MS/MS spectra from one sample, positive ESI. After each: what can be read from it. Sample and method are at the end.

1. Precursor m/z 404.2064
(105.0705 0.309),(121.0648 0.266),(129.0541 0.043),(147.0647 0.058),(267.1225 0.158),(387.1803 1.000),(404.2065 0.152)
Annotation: Ion C22H30NO6+, likely [M+NH4]+ of C22H26O6; structure open. Confidence 0.99. Retention 0.5 min.
Structure candidates for C22H26O6 [M+NH4]+, most likely first: Cc1ccc(C2OC3COC(c4ccc(C)cc4)OC3C(C(O)CO)O2)cc1, p=0.47 | Cc1cccc(C2OC3COC(c4cccc(C)c4)OC3C(C(O)CO)O2)c1, p=0.06 | Cc1ccccc1C1OC2COC(c3ccccc3C)OC2C(C(O)CO)O1, p=0.05 | Cc1ccc(C2OCC(C3OC(c4ccc(C)cc4)OC3C(O)CO)O2)cc1, p=0.04 | something else, p=0.38
Peak assignments: m/z 404.2065 C22H30NO6+ precursor | m/z 387.1803 C22H27O6+ (loss of NH3) | m/z 267.1225 C14H19O5+ | m/z 147.0647 C6H11O4+ | m/z 129.0541 C6H9O3+ | m/z 121.0648 C8H9O+ | m/z 105.0705 C8H9+

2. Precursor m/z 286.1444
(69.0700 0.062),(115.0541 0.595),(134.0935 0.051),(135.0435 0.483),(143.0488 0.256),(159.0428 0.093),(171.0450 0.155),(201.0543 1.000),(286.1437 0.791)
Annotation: [M+H]+, C17H19NO3, O=C(C=CC=Cc1ccc2c(c1)OCO2)N1CCCCC1, Piperine [level 2]. Retention 0.6 min.
Peak assignments: m/z 286.1437 C17H20NO3+ precursor | m/z 201.0543 C12H9O3+ (loss of C5H11N) | m/z 171.0450 C11H7O2+ | m/z 159.0428 C10H7O2+ | m/z 143.0488 C10H7O+ | m/z 135.0435 C8H7O2+ | m/z 115.0541 C9H7+ | m/z 69.0700 C5H9+

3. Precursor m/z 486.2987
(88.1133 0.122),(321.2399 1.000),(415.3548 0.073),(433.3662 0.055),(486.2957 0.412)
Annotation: No annotation. Retention 1.0 min.

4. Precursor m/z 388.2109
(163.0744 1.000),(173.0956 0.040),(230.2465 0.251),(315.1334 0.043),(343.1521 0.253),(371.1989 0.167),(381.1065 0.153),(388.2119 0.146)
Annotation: Ion formula C22H30NO5+; adduct and structure open. Confidence 0.93. Retention 1.0 min.
Peak assignments: m/z 388.2119 C22H30NO5+ precursor | m/z 343.1521 C20H23O5+ (loss of C2H7N) | m/z 173.0956 C12H13O+ | m/z 163.0744 C10H11O2+

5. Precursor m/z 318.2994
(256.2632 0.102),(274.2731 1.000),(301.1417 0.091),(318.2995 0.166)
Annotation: Ion formula C18H40NO3+; adduct and structure open. Confidence 1.00. Retention 1.1 min.
Peak assignments: m/z 318.2995 C18H40NO3+ precursor | m/z 274.2731 C16H36NO2+ (loss of C2H4O) | m/z 256.2632 C16H34NO+ (loss of C2H6O2)

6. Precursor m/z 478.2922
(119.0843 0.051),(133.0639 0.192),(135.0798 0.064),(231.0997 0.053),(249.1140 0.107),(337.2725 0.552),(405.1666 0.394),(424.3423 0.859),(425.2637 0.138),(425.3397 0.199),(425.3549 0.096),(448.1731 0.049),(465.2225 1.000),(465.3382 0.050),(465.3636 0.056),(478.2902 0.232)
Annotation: lysophosphatidylethanolamine; LPE 18:2; C23H44NO7P; [M+H]+. The chain is known only by its carbons and double bonds. Retention 1.3 min.
Peak assignments: m/z 478.2902 C23H45NO7P+ precursor | m/z 425.2637 C20H42O7P+ (loss of C3H3N) | m/z 337.2725 C21H37O3+ | m/z 231.0997 C7H20O6P+ | m/z 135.0798 C9H11O+ | m/z 133.0639 C9H9O+ | m/z 119.0843 C9H11+

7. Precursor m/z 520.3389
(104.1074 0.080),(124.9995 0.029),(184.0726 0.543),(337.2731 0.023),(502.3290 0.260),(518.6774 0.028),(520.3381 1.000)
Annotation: LPC 18:2, C26H50NO7P, [M+H]+; lysophosphatidylcholine by its class-specific fragments. Retention 1.4 min.
Peak assignments: m/z 520.3381 C26H51NO7P+ precursor | m/z 502.3290 C26H49NO6P+ (loss of H2O) | m/z 337.2731 C21H37O3+ | m/z 184.0726 C5H15NO4P+ | m/z 124.9995 C2H6O4P+ | m/z 104.1074 C5H14NO+

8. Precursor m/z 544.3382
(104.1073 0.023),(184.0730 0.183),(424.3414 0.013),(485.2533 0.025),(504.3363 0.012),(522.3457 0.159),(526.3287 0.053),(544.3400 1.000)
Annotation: Ion formula C26H52NNaO7P+; adduct and structure open. Confidence 0.99. Retention 1.5 min.
Peak assignments: m/z 544.3400 C26H52NNaO7P+ precursor | m/z 526.3287 C26H50NNaO6P+ (loss of H2O) | m/z 104.1073 C5H14NO+

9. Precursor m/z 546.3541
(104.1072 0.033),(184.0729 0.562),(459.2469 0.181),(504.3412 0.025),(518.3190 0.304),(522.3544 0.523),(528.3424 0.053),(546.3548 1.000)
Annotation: [M+H]+ of LPC 20:3, C28H52NO7P (rule-based lipid annotation). Retention 1.7 min.
Peak assignments: m/z 546.3548 C28H53NO7P+ precursor | m/z 528.3424 C28H51NO6P+ (loss of H2O) | m/z 504.3412 C26H51NO6P+ (loss of C2H2O) | m/z 459.2469 C23H40O7P+ (loss of C5H13N) | m/z 184.0729 C5H15NO4P+ | m/z 104.1072 C5H14NO+

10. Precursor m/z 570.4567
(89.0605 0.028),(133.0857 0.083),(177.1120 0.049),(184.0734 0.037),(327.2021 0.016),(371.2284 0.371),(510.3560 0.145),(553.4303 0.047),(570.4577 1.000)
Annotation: Ion C29H64NO9+, likely [M+NH4]+ of C29H60O9; structure open. Confidence 0.93. Retention 1.9 min.
Structure candidates for C29H60O9 [M+NH4]+, most likely first: CCCCCCCCCCCC(C)OCCOCCOCCOCCOCCOCCOCCOCCO, p=0.23 | CCCCCCCCCCCCCOCCOCCOCCOCCOCCOCCOCCOCCO, p=0.06 | CCCCCCC(CCCCCC)OCCOCCOCCOCCOCCOCCOCCOCCO (in silico), p=0.03 | something else, p=0.68
Peak assignments: m/z 570.4577 C29H64NO9+ precursor | m/z 553.4303 C29H61O9+ (loss of NH3) | m/z 371.2284 C16H35O9+ | m/z 327.2021 C14H31O8+ | m/z 184.0734 C9H12O4+• | m/z 177.1120 C8H17O4+ | m/z 133.0857 C6H13O3+ | m/z 89.0605 C4H9O2+

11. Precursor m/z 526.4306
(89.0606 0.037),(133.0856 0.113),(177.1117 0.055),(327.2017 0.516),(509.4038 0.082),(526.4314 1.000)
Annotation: Ion C27H60NO8+, likely [M+NH4]+ of C27H56O8; structure open. Confidence 0.92. Retention 2.0 min.
Peak assignments: m/z 526.4314 C27H60NO8+ precursor | m/z 509.4038 C27H57O8+ (loss of NH3) | m/z 327.2017 C14H31O8+

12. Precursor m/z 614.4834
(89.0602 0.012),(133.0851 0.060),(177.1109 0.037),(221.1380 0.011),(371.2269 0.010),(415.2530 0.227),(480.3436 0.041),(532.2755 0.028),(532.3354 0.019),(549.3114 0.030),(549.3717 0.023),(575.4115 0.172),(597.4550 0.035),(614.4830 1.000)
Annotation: Ion C31H68NO10+, likely [M+NH4]+ of C31H64O10; structure open. Confidence 0.95. Retention 2.0 min.
Structure candidates for C31H64O10 [M+NH4]+, most likely first: CCCCCCCCCCCC(C)OCCOCCOCCOCCOCCOCCOCCOCCOCCO (in silico), p=0.07 | CCCCCCCCCCCCCOCCOCCOCCOCCOCCOCCOCCOCCOCCO, p=0.06 | CCCCCCCC(CCCCC)OCCOCCOCCOCCOCCOCCOCCOCCOCCO, p=0.03 | CC(C)CCCCCCCCCCOCCOCCOCCOCCOCCOCCOCCOCCOCCO, p=0.03 | something else, p=0.81
Peak assignments: m/z 614.4830 C31H68NO10+ precursor | m/z 597.4550 C31H65O10+ (loss of NH3) | m/z 415.2530 C18H39O10+ | m/z 371.2269 C16H35O9+ | m/z 221.1380 C10H21O5+ | m/z 177.1109 C8H17O4+ | m/z 133.0851 C6H13O3+ | m/z 89.0602 C4H9O2+

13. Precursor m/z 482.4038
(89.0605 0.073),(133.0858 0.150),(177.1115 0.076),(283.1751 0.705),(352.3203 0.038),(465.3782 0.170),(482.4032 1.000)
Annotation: Ion C25H56NO7+, likely [M+NH4]+ of C25H52O7; structure open. Confidence 0.94. Retention 2.1 min.
Structure candidates for C25H52O7 [M+NH4]+, most likely first: CCCCCCCCCCCCCOCCOCCOCCOCCOCCOCCO, p=0.22 | CCCCCCCCCCCC(C)OCCOCCOCCOCCOCCOCCO (in silico), p=0.10 | something else, p=0.68
Peak assignments: m/z 482.4032 C25H56NO7+ precursor | m/z 465.3782 C25H53O7+ (loss of NH3) | m/z 352.3203 C22H42NO2+ | m/z 283.1751 C12H27O7+

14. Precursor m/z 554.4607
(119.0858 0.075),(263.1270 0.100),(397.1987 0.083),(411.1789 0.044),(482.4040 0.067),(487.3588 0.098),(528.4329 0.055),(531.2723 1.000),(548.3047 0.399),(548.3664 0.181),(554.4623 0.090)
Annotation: Unassigned. Retention 2.1 min.

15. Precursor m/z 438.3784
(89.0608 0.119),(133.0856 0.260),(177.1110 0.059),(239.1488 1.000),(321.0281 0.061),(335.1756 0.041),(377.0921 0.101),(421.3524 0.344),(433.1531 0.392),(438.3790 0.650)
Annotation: Ion C23H52NO6+, likely [M+NH4]+ of C23H48O6; structure open. Class: Organooxygen compounds. Confidence 0.98. Retention 2.1 min.
Structure candidates for C23H48O6 [M+NH4]+, most likely first: 2-[2-[2-[2-(2-tridecoxyethoxy)ethoxy]ethoxy]ethoxy]ethanol, CCCCCCCCCCCCCOCCOCCOCCOCCOCCO, p=0.16 | CCCCCCCCCCCC(C)OCCOCCOCCOCCOCCO (in silico), p=0.06 | something else, p=0.78
Peak assignments: m/z 438.3790 C23H52NO6+ precursor | m/z 421.3524 C23H49O6+ (loss of NH3) | m/z 239.1488 C10H23O6+

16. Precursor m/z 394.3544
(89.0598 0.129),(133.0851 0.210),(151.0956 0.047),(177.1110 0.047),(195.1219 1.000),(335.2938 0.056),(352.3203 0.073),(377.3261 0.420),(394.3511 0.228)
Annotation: Ion C21H48NO5+, likely [M+NH4]+ of C21H44O5; structure open. Confidence 0.94. Retention 2.2 min.
Structure candidates for C21H44O5 [M+NH4]+, most likely first: 2-[2-[2-(2-tridecoxyethoxy)ethoxy]ethoxy]ethanol, CCCCCCCCCCCCCOCCOCCOCCOCCO, p=0.26 | 2-[2-[2-[2-(11-methyldodecoxy)ethoxy]ethoxy]ethoxy]ethanol, CC(C)CCCCCCCCCCOCCOCCOCCOCCO, p=0.03 | something else, p=0.71
Peak assignments: m/z 394.3511 C21H48NO5+ precursor | m/z 377.3261 C21H45O5+ (loss of NH3) | m/z 195.1219 C8H19O5+ | m/z 151.0956 C6H15O4+

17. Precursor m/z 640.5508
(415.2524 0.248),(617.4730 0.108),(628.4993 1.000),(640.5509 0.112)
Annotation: Unknown. Retention 2.3 min.

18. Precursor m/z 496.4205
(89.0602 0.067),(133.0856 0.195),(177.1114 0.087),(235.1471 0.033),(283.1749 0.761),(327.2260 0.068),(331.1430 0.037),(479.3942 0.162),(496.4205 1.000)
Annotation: Ion C26H58NO7+, likely [M+NH4]+ of C26H54O7; structure open. Confidence 0.98. Retention 2.4 min.
Structure candidates for C26H54O7 [M+NH4]+, most likely first: 3,6,9,12,15,18-Hexaoxadotriacontan-1-ol, CCCCCCCCCCCCCCOCCOCCOCCOCCOCCOCCO, p=0.30 | CCCCCCCCCCCCC(C)OCCOCCOCCOCCOCCOCCO (in silico), p=0.07 | something else, p=0.63
Peak assignments: m/z 496.4205 C26H58NO7+ precursor | m/z 479.3942 C26H55O7+ (loss of NH3) | m/z 283.1749 C12H27O7+

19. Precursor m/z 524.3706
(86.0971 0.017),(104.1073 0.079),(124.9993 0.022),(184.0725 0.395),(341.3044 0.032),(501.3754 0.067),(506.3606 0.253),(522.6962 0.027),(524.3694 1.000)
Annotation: [M+H]+ of LPC 18:0, C26H54NO7P (rule-based lipid annotation). Branching and the place of the chain on the backbone are not determined. Retention 2.5 min.
Peak assignments: m/z 524.3694 C26H55NO7P+ precursor | m/z 506.3606 C26H53NO6P+ (loss of H2O) | m/z 341.3044 C21H41O3+ | m/z 184.0725 C5H15NO4P+ | m/z 124.9993 C2H6O4P+ | m/z 104.1073 C5H14NO+ | m/z 86.0971 C5H12N+

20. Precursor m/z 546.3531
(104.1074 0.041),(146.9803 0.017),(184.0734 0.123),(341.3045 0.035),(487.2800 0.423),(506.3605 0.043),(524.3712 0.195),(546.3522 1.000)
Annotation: Ion formula C26H54NNaO7P+; adduct and structure open. Confidence 1.00. Retention 2.5 min.
Peak assignments: m/z 546.3522 C26H54NNaO7P+ precursor | m/z 487.2800 C23H45NaO7P+ (loss of C3H9N) | m/z 341.3045 C21H41O3+ | m/z 104.1074 C5H14NO+

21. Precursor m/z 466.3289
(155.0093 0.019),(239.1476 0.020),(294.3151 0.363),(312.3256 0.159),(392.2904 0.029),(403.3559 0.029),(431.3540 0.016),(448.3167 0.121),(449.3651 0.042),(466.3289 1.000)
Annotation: Ion C23H49NO6P+, likely [M+H]+ of C23H48NO6P; structure open. Confidence 0.97. Retention 2.9 min.
Peak assignments: m/z 466.3289 C23H49NO6P+ precursor | m/z 448.3167 C23H47NO5P+ (loss of H2O) | m/z 392.2904 C20H43NO4P+ (loss of C3H6O2) | m/z 312.3256 C20H42NO+ | m/z 294.3151 C20H40N+ | m/z 155.0093 C3H8O5P+

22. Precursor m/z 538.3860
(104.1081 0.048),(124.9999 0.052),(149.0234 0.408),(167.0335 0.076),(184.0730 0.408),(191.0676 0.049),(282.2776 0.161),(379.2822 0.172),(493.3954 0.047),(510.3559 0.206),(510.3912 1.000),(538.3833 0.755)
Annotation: Level 3: LPC 19:0 | C27H56NO7P | [M+H]+. Retention 2.9 min.
Peak assignments: m/z 538.3833 C27H57NO7P+ precursor | m/z 510.3912 C26H57NO6P+ (loss of CO) | m/z 510.3559 C25H53NO7P+ (loss of C2H4) | m/z 282.2776 C18H36NO+ | m/z 184.0730 C5H15NO4P+ | m/z 167.0335 C8H7O4+ | m/z 149.0234 C8H5O3+ | m/z 124.9999 C2H6O4P+

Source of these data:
Run type: pooled QC
Study: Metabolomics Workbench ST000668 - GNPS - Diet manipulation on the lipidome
